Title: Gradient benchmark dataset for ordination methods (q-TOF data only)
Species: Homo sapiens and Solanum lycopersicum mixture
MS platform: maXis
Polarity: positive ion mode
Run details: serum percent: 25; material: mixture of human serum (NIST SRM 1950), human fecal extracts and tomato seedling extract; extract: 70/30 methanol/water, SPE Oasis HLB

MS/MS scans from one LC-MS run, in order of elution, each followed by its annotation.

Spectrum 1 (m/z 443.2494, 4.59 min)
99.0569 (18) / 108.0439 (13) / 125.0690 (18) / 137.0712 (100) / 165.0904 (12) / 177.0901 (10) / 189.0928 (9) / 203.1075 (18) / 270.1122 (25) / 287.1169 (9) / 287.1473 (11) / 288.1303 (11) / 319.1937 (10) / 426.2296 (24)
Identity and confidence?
Unassigned.

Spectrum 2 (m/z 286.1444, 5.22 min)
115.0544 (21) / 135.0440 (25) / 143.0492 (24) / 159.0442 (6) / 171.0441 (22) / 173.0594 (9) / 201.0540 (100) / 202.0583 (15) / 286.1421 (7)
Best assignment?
Losses: C5H11N (piperidine) to 201.0540. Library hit: Piperine; C17H19NO3; [M+H]+; O=C(C=CC=Cc1ccc2c(c1)OCO2)N1CCCCC1. Compound class: Alkaloids and derivatives.

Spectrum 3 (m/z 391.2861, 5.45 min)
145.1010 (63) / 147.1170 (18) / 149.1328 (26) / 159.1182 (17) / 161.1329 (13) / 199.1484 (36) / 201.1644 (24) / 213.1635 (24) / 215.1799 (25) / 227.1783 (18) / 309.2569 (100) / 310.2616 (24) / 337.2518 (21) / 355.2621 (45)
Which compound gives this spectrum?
Fragments: 355.2621 C24H35O2+, 309.2569 C23H33+, 199.1484 C15H19+, 145.1010 C11H13+. [M+H]+, C24H38O4, CC(CCC(=O)O)C1CCC2C3CCC4CC(O)CCC4(C)C3CC(=O)C12C, 12-Ketolithocholic acid [level 2]. Belongs to Lipids and lipid-like molecules > Steroids and steroid derivatives.

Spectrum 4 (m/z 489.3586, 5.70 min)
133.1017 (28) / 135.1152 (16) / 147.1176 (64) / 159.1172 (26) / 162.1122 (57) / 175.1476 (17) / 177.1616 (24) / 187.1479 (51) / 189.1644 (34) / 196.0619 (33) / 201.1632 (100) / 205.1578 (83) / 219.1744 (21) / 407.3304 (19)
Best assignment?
Assigned ions: 205.1578 C14H21O+, 201.1632 C15H21+. [M+H]+ of C30H48O5. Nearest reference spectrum euscaphic acid, CC12CCC3(C(=O)O)CCC(C)C(C)(O)C3C1=CCC1C3(C)CC(O)C(O)C(C)(C)C3CCC12C; the fit is partial, so an isomer is as likely. (Lipids and lipid-like molecules / Prenol lipids)
